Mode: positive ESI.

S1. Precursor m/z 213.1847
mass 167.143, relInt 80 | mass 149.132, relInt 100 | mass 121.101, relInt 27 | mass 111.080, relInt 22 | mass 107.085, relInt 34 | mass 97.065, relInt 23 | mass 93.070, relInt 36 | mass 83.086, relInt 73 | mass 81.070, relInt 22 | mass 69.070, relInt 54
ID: Composition C13H25O2+; not identified further. RT = 5.7 min.
Peak formulas, by exact mass: 69.070 C5H9+ | 81.070 C6H9+ | 83.086 C6H11+ | 93.070 C7H9+ | 97.065 C6H9O+ | 107.085 C8H11+ | 111.080 C7H11O+ | 149.132 C11H17+ (loss of C2H8O2) | 167.143 C11H19O+ (loss of C2H6O)

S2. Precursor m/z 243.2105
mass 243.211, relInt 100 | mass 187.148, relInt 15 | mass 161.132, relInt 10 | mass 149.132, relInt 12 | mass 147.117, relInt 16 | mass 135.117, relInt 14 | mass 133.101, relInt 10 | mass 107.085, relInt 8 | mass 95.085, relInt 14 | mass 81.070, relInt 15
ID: Composition C18H27+; not identified further. RT = 5.8 min.
Peak formulas, by exact mass: 81.070 C6H9+ | 95.085 C7H11+ | 107.085 C8H11+ | 133.101 C10H13+ | 135.117 C10H15+ | 147.117 C11H15+ (loss of C7H12) | 149.132 C11H17+ (loss of C7H10) | 161.132 C12H17+ (loss of C6H10) | 187.148 C14H19+ (loss of C4H8) | 243.211 C18H27+ (precursor)

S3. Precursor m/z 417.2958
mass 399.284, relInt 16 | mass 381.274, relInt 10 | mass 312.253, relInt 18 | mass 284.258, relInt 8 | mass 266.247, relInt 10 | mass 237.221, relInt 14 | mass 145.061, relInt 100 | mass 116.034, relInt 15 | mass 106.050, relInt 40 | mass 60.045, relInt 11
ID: C21H41N2O6+; most likely C21H40N2O6 as [M+H]+. No structure assigned. Likely class: Carboxylic acids and derivatives. RT = 6.0 min.
Peak formulas, by exact mass: 60.045 C2H6NO+ | 106.050 C3H8NO3+ | 116.034 C4H6NO3+ | 145.061 C5H9N2O3+ | 237.221 C16H29O+ | 266.247 C17H32NO+ | 284.258 C17H34NO2+ | 312.253 C18H34NO3+ | 381.274 C21H37N2O4+ (loss of 2 H2O) | 399.284 C21H39N2O5+ (loss of H2O)
Chance of each structure for C21H40N2O6 [M+H]+: CCCCCCCCCCCCCC(O)CC(=O)NCC(=O)NC(CO)C(=O)O (in silico): 0.15 | CC(C)CCCCCCCCCCC(O)CC(=O)NCC(=O)NC(CO)C(=O)O (in silico): 0.06 | not listed: 0.79

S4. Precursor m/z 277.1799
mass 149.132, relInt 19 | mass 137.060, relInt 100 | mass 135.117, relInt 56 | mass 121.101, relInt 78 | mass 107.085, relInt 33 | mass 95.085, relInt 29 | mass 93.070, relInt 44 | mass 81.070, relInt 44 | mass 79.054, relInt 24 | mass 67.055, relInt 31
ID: Composition C17H25O3+; not identified further. RT = 6.2 min.
Peak formulas, by exact mass: 67.055 C5H7+ | 79.054 C6H7+ | 81.070 C6H9+ | 93.070 C7H9+ | 95.085 C7H11+ | 107.085 C8H11+ | 135.117 C10H15+ | 137.060 C8H9O2+ | 149.132 C11H17+
Chance of each structure for C17H24O3 [M+H]+: shogaol, CCCCCC=CC(=O)CCc1ccc(O)c(OC)c1: 0.17 | not listed: 0.83

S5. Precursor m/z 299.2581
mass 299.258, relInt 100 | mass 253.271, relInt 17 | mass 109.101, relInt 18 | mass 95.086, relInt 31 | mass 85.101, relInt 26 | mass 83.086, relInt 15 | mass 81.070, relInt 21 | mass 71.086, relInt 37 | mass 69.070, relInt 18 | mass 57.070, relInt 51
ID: Composition C18H35O3+; not identified further. Likely class: Glycerolipids. RT = 6.0 min.
Peak formulas, by exact mass: 57.070 C4H9+ | 69.070 C5H9+ | 71.086 C5H11+ | 81.070 C6H9+ | 83.086 C6H11+ | 85.101 C6H13+ | 95.086 C7H11+ | 109.101 C8H13+ | 299.258 C18H35O3+ (precursor)

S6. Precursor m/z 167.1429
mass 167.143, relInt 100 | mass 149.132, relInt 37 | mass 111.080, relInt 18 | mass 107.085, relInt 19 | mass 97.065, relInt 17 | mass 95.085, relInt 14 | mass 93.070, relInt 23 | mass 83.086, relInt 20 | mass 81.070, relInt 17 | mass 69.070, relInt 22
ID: Level 3: related to the [M+H-2H2O]+ ion of 12-Hydroxy lauric acid, O=C(O)CCCCCCCCCCCO, with -CH2 (-14.0157 Da). 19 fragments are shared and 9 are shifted. Ion formula C11H19O+. Co-elutes with S1, which gives this ion as a fragment: possibly formed in the source. RT = 5.7 min.
Peak formulas, by exact mass: 69.070 C5H9+ (loss of C6H10O) | 81.070 C6H9+ (loss of C5H10O) | 83.086 C6H11+ (loss of C5H8O) | 93.070 C7H9+ (loss of C4H10O) | 95.085 C7H11+ (loss of C4H8O) | 97.065 C6H9O+ (loss of C5H10) | 107.085 C8H11+ (loss of C3H8O) | 111.080 C7H11O+ (loss of C4H8) | 149.132 C11H17+ (loss of H2O) | 167.143 C11H19O+ (precursor)

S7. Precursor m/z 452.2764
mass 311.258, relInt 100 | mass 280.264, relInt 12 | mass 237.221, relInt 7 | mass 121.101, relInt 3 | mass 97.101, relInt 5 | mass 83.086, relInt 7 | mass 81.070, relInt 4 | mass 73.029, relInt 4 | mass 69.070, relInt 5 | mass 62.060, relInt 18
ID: LPE 16:1, C21H42NO7P, [M+H]+; lysophosphatidylethanolamine by its class-specific fragments. RT = 6.1 min.
Peak formulas, by exact mass: 62.060 C2H8NO+ | 69.070 C5H9+ | 73.029 C3H5O2+ | 81.070 C6H9+ | 83.086 C6H11+ | 97.101 C7H13+ | 237.221 C16H29O+ | 280.264 C18H34NO+ | 311.258 C19H35O3+

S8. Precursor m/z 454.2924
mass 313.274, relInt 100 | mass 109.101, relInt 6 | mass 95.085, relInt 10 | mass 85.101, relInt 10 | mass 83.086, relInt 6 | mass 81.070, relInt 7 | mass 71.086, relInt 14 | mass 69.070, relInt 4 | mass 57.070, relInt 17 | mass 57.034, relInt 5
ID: lysophosphatidylethanolamine; LPE 16:0; C21H44NO7P; [M+H]+. RT = 6.1 min.
Peak formulas, by exact mass: 57.034 C3H5O+ | 57.070 C4H9+ | 71.086 C5H11+ | 81.070 C6H9+ | 83.086 C6H11+ | 85.101 C6H13+ | 95.085 C7H11+ | 109.101 C8H13+ | 313.274 C19H37O3+

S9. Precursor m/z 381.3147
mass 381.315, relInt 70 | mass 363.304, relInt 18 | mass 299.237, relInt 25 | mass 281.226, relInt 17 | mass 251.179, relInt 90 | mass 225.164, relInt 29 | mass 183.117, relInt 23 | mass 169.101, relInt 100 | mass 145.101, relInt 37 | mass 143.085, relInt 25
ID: Composition C27H41O+; not identified further. RT = 5.7 min.
Peak formulas, by exact mass: 143.085 C11H11+ | 145.101 C11H13+ | 169.101 C13H13+ | 183.117 C14H15+ | 225.164 C17H21+ | 251.179 C19H23+ | 281.226 C21H29+ | 299.237 C21H31O+ (loss of C6H10) | 363.304 C27H39+ (loss of H2O) | 381.315 C27H41O+ (precursor)

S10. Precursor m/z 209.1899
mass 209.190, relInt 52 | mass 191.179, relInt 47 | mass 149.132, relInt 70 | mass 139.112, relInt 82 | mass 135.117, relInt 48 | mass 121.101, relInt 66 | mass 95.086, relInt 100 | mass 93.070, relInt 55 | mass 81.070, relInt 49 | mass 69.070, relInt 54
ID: Composition C14H25O+; not identified further. Likely class: Fatty Acyls. RT = 5.7 min.
Peak formulas, by exact mass: 69.070 C5H9+ | 81.070 C6H9+ | 93.070 C7H9+ | 95.086 C7H11+ | 135.117 C10H15+ (loss of C4H10O) | 139.112 C9H15O+ (loss of C5H10) | 149.132 C11H17+ (loss of C3H8O) | 191.179 C14H23+ (loss of H2O) | 209.190 C14H25O+ (precursor)

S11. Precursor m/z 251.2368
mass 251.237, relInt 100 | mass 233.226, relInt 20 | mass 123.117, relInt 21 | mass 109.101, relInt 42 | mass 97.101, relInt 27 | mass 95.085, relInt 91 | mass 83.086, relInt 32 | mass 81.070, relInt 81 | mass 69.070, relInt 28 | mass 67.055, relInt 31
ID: Composition C17H31O+; not identified further. RT = 6.0 min.
Peak formulas, by exact mass: 67.055 C5H7+ | 69.070 C5H9+ | 81.070 C6H9+ | 83.086 C6H11+ | 95.085 C7H11+ | 97.101 C7H13+ | 109.101 C8H13+ | 123.117 C9H15+ | 233.226 C17H29+ (loss of H2O) | 251.237 C17H31O+ (precursor)

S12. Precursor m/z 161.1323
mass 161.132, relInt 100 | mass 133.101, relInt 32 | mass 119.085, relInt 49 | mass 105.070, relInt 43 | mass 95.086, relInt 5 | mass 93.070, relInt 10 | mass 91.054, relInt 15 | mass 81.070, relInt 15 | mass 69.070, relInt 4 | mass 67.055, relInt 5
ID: Composition C12H17+; not identified further. RT = 5.8 min.
Peak formulas, by exact mass: 67.055 C5H7+ (loss of C7H10) | 69.070 C5H9+ (loss of C7H8) | 81.070 C6H9+ (loss of C6H8) | 91.054 C7H7+ (loss of C5H10) | 93.070 C7H9+ (loss of C5H8) | 95.086 C7H11+ (loss of C5H6) | 105.070 C8H9+ (loss of C4H8) | 119.085 C9H11+ (loss of C3H6) | 133.101 C10H13+ (loss of C2H4) | 161.132 C12H17+ (precursor)

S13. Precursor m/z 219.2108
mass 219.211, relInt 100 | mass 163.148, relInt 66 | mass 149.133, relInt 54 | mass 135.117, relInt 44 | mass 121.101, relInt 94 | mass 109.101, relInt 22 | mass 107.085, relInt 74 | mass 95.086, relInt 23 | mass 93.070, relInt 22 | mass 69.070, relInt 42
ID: Composition C16H27+; not identified further. RT = 6.2 min.
Peak formulas, by exact mass: 69.070 C5H9+ | 93.070 C7H9+ | 95.086 C7H11+ | 107.085 C8H11+ | 109.101 C8H13+ | 135.117 C10H15+ (loss of C6H12) | 149.133 C11H17+ (loss of C5H10) | 163.148 C12H19+ (loss of C4H8) | 219.211 C16H27+ (precursor)

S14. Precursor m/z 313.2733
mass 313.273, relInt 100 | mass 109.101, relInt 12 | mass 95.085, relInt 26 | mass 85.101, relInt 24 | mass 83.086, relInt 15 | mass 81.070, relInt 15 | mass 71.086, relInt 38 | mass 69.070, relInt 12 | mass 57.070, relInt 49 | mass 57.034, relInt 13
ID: Composition C19H37O3+; not identified further. Likely class: Glycerolipids. RT = 6.0 min.
Peak formulas, by exact mass: 57.034 C3H5O+ | 57.070 C4H9+ | 69.070 C5H9+ | 71.086 C5H11+ | 81.070 C6H9+ | 83.086 C6H11+ | 85.101 C6H13+ | 95.085 C7H11+ | 109.101 C8H13+ | 313.273 C19H37O3+ (precursor)

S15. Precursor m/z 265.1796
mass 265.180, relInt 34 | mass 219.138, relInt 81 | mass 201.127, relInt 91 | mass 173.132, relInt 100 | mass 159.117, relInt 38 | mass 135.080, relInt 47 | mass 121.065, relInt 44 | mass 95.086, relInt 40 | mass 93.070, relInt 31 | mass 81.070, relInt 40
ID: Composition C16H25O3+; not identified further. RT = 5.9 min.
Peak formulas, by exact mass: 81.070 C6H9+ | 93.070 C7H9+ | 95.086 C7H11+ | 121.065 C8H9O+ | 135.080 C9H11O+ | 159.117 C12H15+ | 173.132 C13H17+ (loss of C3H8O3) | 201.127 C14H17O+ (loss of C2H8O2) | 219.138 C14H19O2+ (loss of C2H6O) | 265.180 C16H25O3+ (precursor)
Chance of each structure for C16H26O4 [M+H-H2O]+: ethyl 9-(3-hydroxy-5-oxocyclopenten-1-yl)nonanoate, CCOC(=O)CCCCCCCCC1=CC(O)CC1=O: 0.13 | not listed: 0.87

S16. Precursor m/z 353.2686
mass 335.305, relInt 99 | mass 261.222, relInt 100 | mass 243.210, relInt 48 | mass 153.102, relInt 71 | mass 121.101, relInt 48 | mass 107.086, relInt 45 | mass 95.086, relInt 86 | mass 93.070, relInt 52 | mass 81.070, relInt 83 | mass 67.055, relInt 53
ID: C21H36O4, seen as [M+H]+: MG 18:3. Compound class: monoacylglycerol. RT = 5.9 min.
Peak formulas, by exact mass: 67.055 C5H7+ | 81.070 C6H9+ | 93.070 C7H9+ | 95.086 C7H11+ | 107.086 C8H11+ | 243.210 C18H27+ | 261.222 C18H29O+ (loss of C3H8O3)

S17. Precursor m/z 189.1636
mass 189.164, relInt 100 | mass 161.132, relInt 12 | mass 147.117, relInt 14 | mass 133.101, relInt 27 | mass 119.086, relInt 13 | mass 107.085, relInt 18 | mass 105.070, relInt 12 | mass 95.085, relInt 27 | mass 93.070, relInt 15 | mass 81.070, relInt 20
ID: Composition C14H21+; not identified further. RT = 5.8 min.
Peak formulas, by exact mass: 81.070 C6H9+ | 93.070 C7H9+ (loss of C7H12) | 95.085 C7H11+ (loss of C7H10) | 105.070 C8H9+ (loss of C6H12) | 107.085 C8H11+ (loss of C6H10) | 119.086 C9H11+ (loss of C5H10) | 133.101 C10H13+ (loss of C4H8) | 147.117 C11H15+ (loss of C3H6) | 161.132 C12H17+ (loss of C2H4) | 189.164 C14H21+ (precursor)

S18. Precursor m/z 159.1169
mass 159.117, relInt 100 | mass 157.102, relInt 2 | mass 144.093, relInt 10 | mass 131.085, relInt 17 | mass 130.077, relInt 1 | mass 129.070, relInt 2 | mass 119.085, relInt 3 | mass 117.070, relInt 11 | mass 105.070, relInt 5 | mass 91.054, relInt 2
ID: Composition C12H15+; not identified further. RT = 5.8 min.
Peak formulas, by exact mass: 91.054 C7H7+ (loss of C5H8) | 105.070 C8H9+ (loss of C4H6) | 117.070 C9H9+ (loss of C3H6) | 119.085 C9H11+ (loss of C3H4) | 129.070 C10H9+ (loss of C2H6) | 131.085 C10H11+ (loss of C2H4) | 144.093 C11H12+• | 159.117 C12H15+ (precursor)

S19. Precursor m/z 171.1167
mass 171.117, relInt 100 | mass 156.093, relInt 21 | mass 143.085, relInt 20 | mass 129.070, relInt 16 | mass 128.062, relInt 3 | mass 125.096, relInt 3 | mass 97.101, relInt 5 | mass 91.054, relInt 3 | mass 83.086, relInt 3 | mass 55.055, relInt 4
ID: Composition C13H15+; not identified further. RT = 5.7 min.
Peak formulas, by exact mass: 55.055 C4H7+ | 83.086 C6H11+ (loss of C7H4) | 91.054 C7H7+ (loss of C6H8) | 128.062 C10H8+• | 129.070 C10H9+ (loss of C3H6) | 143.085 C11H11+ (loss of C2H4) | 156.093 C12H12+• | 171.117 C13H15+ (precursor)

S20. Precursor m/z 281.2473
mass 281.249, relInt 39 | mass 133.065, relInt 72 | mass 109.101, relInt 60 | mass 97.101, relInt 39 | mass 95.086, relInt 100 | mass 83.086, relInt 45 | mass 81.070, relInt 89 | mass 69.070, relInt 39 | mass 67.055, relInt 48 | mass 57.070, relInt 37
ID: Composition C18H33O2+; not identified further. RT = 6.0 min.
Peak formulas, by exact mass: 57.070 C4H9+ | 67.055 C5H7+ | 69.070 C5H9+ | 81.070 C6H9+ | 83.086 C6H11+ | 95.086 C7H11+ | 97.101 C7H13+ | 109.101 C8H13+ | 281.249 C18H33O2+ (precursor)

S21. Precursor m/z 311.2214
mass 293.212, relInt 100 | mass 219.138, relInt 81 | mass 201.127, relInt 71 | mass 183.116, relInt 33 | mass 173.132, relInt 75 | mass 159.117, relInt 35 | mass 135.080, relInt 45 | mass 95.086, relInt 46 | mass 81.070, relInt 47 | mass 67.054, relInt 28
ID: Composition C18H31O4+; not identified further. RT = 5.9 min.
Peak formulas, by exact mass: 67.054 C5H7+ | 81.070 C6H9+ | 95.086 C7H11+ | 135.080 C9H11O+ | 159.117 C12H15+ | 293.212 C18H29O3+ (loss of H2O)

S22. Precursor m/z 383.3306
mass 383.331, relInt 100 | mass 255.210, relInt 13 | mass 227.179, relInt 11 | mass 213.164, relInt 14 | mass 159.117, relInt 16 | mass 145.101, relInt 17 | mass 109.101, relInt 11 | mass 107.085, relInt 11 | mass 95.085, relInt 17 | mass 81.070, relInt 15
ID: Composition C27H43O+; not identified further. Likely class: Steroids and steroid derivatives. RT = 6.0 min.
Peak formulas, by exact mass: 81.070 C6H9+ | 95.085 C7H11+ | 107.085 C8H11+ | 109.101 C8H13+ | 145.101 C11H13+ | 159.117 C12H15+ | 213.164 C16H21+ | 227.179 C17H23+ | 255.210 C19H27+ | 383.331 C27H43O+ (precursor)

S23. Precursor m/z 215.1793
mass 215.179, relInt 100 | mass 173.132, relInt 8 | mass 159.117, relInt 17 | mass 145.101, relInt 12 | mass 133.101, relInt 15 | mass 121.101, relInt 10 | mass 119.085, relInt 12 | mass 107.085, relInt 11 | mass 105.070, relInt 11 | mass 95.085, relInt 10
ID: Composition C16H23+; not identified further. RT = 5.8 min.
Peak formulas, by exact mass: 95.085 C7H11+ | 105.070 C8H9+ | 107.085 C8H11+ | 119.085 C9H11+ (loss of C7H12) | 133.101 C10H13+ (loss of C6H10) | 145.101 C11H13+ (loss of C5H10) | 159.117 C12H15+ (loss of C4H8) | 173.132 C13H17+ (loss of C3H6) | 215.179 C16H23+ (precursor)

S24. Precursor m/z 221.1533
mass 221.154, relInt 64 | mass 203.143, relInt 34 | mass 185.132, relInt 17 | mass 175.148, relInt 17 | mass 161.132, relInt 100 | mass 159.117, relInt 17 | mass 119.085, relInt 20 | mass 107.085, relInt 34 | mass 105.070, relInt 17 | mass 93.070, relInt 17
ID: Level 3: related to the [M+H-H2O]+ ion of Walleminone, C=C1CC(O)C(O)C(C)C(=O)CC2C1CC2(C)C, with -CH2 (-14.0157 Da). (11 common, 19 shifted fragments) Ion formula C14H21O2+. The scaffold is a hypothesis. RT = 5.8 min.
Peak formulas, by exact mass: 93.070 C7H9+ | 105.070 C8H9+ | 107.085 C8H11+ | 119.085 C9H11+ | 159.117 C12H15+ (loss of C2H6O2) | 161.132 C12H17+ (loss of C2H4O2) | 175.148 C13H19+ (loss of CH2O2) | 185.132 C14H17+ (loss of 2 H2O) | 203.143 C14H19O+ (loss of H2O) | 221.154 C14H21O2+ (precursor)

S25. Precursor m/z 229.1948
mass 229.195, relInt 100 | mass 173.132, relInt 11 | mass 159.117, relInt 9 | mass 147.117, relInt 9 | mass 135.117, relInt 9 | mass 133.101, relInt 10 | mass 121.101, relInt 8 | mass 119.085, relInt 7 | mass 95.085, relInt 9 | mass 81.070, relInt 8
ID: Composition C17H25+; not identified further. RT = 5.8 min.
Peak formulas, by exact mass: 81.070 C6H9+ | 95.085 C7H11+ | 119.085 C9H11+ | 133.101 C10H13+ (loss of C7H12) | 135.117 C10H15+ (loss of C7H10) | 147.117 C11H15+ (loss of C6H10) | 159.117 C12H15+ (loss of C5H10) | 173.132 C13H17+ (loss of C4H8) | 229.195 C17H25+ (precursor)

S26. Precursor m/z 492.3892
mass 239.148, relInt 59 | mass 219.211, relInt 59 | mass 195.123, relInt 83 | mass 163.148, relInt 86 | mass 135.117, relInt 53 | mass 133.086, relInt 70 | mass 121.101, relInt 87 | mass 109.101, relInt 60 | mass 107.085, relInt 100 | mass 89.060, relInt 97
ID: C26H54NO7+; most likely C26H50O7 as [M+NH4]+. No structure assigned. RT = 6.2 min.
Peak formulas, by exact mass: 107.085 C8H11+ | 109.101 C8H13+ | 135.117 C10H15+ | 163.148 C12H19+ | 195.123 C8H19O5+ | 219.211 C16H27+ | 239.148 C10H23O6+

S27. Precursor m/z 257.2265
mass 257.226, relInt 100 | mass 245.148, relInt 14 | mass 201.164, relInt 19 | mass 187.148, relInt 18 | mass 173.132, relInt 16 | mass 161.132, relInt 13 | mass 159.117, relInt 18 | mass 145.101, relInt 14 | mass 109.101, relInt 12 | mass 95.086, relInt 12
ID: Composition C19H29+; not identified further. RT = 5.8 min.
Peak formulas, by exact mass: 95.086 C7H11+ | 109.101 C8H13+ | 145.101 C11H13+ | 159.117 C12H15+ (loss of C7H14) | 161.132 C12H17+ (loss of C7H12) | 173.132 C13H17+ (loss of C6H12) | 187.148 C14H19+ (loss of C5H10) | 201.164 C15H21+ (loss of C4H8) | 257.226 C19H29+ (precursor)

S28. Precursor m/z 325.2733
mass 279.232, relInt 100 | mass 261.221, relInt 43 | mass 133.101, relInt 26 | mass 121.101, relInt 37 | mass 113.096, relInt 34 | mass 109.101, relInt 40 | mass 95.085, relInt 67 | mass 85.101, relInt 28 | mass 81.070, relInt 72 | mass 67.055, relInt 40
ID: Composition C20H37O3+; not identified further. Likely class: Fatty Acyls. RT = 5.7 min.
Peak formulas, by exact mass: 67.055 C5H7+ | 81.070 C6H9+ | 85.101 C6H13+ | 95.085 C7H11+ | 109.101 C8H13+ | 113.096 C7H13O+ | 133.101 C10H13+ | 261.221 C18H29O+ (loss of C2H8O2) | 279.232 C18H31O2+ (loss of C2H6O)

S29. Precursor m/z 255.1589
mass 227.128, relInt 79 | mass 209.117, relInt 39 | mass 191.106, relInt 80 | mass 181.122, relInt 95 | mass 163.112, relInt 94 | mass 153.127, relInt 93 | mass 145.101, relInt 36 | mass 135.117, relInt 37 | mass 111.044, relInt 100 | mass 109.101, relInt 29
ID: C14H23O4+; most likely C14H22O4 as [M+H]+. No structure assigned. RT = 5.9 min.
Peak formulas, by exact mass: 109.101 C8H13+ | 111.044 C6H7O2+ | 135.117 C10H15+ | 145.101 C11H13+ | 153.127 C10H17O+ | 163.112 C11H15O+ (loss of C3H8O3) | 181.122 C11H17O2+ (loss of C3H6O2) | 191.106 C12H15O2+ (loss of C2H8O2) | 209.117 C12H17O3+ (loss of C2H6O) | 227.128 C12H19O4+ (loss of C2H4)
Chance of each structure for C14H22O4 [M+H]+: ethyl 7-(3-hydroxy-5-oxocyclopenten-1-yl)heptanoate, CCOC(=O)CCCCCCC1=CC(O)CC1=O: 0.06 | ethyl 7-(2,5-dioxocyclopentyl)heptanoate, CCOC(=O)CCCCCCC1C(=O)CCC1=O: 0.06 | not listed: 0.88

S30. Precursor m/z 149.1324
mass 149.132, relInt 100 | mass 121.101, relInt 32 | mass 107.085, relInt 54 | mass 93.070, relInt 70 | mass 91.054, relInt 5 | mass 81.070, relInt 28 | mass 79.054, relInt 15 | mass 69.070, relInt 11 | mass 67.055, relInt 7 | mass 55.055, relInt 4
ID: Composition C11H17+; not identified further. RT = 5.7 min.
Peak formulas, by exact mass: 55.055 C4H7+ (loss of C7H10) | 67.055 C5H7+ (loss of C6H10) | 69.070 C5H9+ (loss of C6H8) | 79.054 C6H7+ (loss of C5H10) | 81.070 C6H9+ (loss of C5H8) | 91.054 C7H7+ (loss of C4H10) | 93.070 C7H9+ (loss of C4H8) | 107.085 C8H11+ (loss of C3H6) | 149.132 C11H17+ (precursor)

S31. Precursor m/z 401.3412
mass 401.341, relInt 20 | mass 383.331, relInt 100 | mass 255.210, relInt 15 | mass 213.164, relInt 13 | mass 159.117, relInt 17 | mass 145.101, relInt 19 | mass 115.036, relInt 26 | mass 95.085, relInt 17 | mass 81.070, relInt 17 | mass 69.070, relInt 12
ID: Composition C27H45O2+; not identified further. Likely class: Steroids and steroid derivatives. RT = 6.0 min.
Peak formulas, by exact mass: 69.070 C5H9+ | 81.070 C6H9+ | 95.085 C7H11+ | 145.101 C11H13+ | 159.117 C12H15+ | 213.164 C16H21+ | 255.210 C19H27+ | 383.331 C27H43O+ (loss of H2O) | 401.341 C27H45O2+ (precursor)

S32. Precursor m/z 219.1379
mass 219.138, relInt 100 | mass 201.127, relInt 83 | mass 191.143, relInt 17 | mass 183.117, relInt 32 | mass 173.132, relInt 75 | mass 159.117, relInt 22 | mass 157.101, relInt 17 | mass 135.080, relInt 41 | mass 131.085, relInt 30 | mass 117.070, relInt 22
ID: Composition C14H19O2+; not identified further. RT = 5.9 min.
Peak formulas, by exact mass: 117.070 C9H9+ | 131.085 C10H11+ (loss of C4H8O2) | 135.080 C9H11O+ (loss of C5H8O) | 157.101 C12H13+ (loss of C2H6O2) | 159.117 C12H15+ (loss of C2H4O2) | 173.132 C13H17+ (loss of CH2O2) | 183.117 C14H15+ (loss of 2 H2O) | 191.143 C13H19O+ (loss of CO) | 201.127 C14H17O+ (loss of H2O) | 219.138 C14H19O2+ (precursor)

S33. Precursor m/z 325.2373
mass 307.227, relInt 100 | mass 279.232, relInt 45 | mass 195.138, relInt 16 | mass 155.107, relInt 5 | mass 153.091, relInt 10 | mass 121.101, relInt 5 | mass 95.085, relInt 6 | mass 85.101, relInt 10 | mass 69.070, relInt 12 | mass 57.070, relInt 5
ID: C19H33O4+; most likely C19H32O4 as [M+H]+. No structure assigned. RT = 6.0 min.
Peak formulas, by exact mass: 57.070 C4H9+ | 69.070 C5H9+ | 85.101 C6H13+ | 95.085 C7H11+ | 153.091 C9H13O2+ | 155.107 C9H15O2+ | 195.138 C12H19O2+ | 279.232 C18H31O2+ (loss of CH2O2) | 307.227 C19H31O3+ (loss of H2O)

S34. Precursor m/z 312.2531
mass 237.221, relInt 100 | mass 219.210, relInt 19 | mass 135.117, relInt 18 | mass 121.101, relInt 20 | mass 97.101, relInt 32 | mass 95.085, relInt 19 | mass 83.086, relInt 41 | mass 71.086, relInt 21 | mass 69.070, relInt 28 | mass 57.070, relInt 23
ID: Composition C18H34NO3+; not identified further. RT = 6.1 min.
Peak formulas, by exact mass: 57.070 C4H9+ | 69.070 C5H9+ | 71.086 C5H11+ | 83.086 C6H11+ | 95.085 C7H11+ | 97.101 C7H13+ | 135.117 C10H15+ | 219.210 C16H27+ (loss of C2H7NO3) | 237.221 C16H29O+ (loss of C2H5NO2)

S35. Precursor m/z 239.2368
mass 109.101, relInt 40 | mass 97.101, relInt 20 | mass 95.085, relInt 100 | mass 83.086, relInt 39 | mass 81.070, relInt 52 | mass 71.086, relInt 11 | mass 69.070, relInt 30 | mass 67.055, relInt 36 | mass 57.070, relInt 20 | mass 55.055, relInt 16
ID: Composition C16H31O+; not identified further. RT = 6.1 min.
Peak formulas, by exact mass: 55.055 C4H7+ | 57.070 C4H9+ | 67.055 C5H7+ | 69.070 C5H9+ | 71.086 C5H11+ | 81.070 C6H9+ | 83.086 C6H11+ | 95.085 C7H11+ | 97.101 C7H13+ | 109.101 C8H13+

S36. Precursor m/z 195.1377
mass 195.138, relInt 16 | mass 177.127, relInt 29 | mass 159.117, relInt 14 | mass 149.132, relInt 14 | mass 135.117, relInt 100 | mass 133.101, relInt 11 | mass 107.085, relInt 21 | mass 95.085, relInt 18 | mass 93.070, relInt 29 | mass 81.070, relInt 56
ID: Composition C12H19O2+; not identified further. RT = 5.8 min.
Peak formulas, by exact mass: 81.070 C6H9+ | 93.070 C7H9+ | 95.085 C7H11+ | 107.085 C8H11+ (loss of C4H8O2) | 133.101 C10H13+ (loss of C2H6O2) | 135.117 C10H15+ (loss of C2H4O2) | 149.132 C11H17+ (loss of CH2O2) | 159.117 C12H15+ (loss of 2 H2O) | 177.127 C12H17O+ (loss of H2O) | 195.138 C12H19O2+ (precursor)

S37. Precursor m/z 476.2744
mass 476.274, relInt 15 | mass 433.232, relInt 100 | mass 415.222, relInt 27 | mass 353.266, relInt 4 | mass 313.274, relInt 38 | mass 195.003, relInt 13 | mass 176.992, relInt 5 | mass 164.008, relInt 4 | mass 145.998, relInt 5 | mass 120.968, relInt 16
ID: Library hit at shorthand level: LPE 16:0 | C21H44NO7P | [M+Na]+. (lysophosphatidylethanolamine). RT = 6.2 min.
Peak formulas, by exact mass: 120.968 C2H2O4P+ | 145.998 C2H6NNaO3P+ | 164.008 C2H8NNaO4P+ | 176.992 C3H7NaO5P+ | 195.003 C3H9NaO6P+ | 313.274 C19H37O3+ | 353.266 C19H38NaO4+ | 415.222 C19H37NaO6P+ (loss of C2H7NO) | 433.232 C19H39NaO7P+ (loss of C2H5N) | 476.274 C21H44NNaO7P+ (precursor)

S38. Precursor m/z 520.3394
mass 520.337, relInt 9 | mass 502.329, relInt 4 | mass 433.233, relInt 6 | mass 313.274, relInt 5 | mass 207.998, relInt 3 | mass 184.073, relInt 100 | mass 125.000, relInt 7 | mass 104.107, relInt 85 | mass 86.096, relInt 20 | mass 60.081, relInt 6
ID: lysophosphatidylcholine; LPC 18:2; C26H50NO7P; [M+H]+. RT = 6.1 min.
Peak formulas, by exact mass: 60.081 C3H10N+ | 86.096 C5H12N+ | 104.107 C5H14NO+ | 125.000 C2H6O4P+ | 184.073 C5H15NO4P+ | 313.274 C19H37O3+ | 502.329 C26H49NO6P+ (loss of H2O) | 520.337 C26H51NO7P+ (precursor)

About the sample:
Source given for the study: environmental samples
Acquired on: Q Exactive
Method: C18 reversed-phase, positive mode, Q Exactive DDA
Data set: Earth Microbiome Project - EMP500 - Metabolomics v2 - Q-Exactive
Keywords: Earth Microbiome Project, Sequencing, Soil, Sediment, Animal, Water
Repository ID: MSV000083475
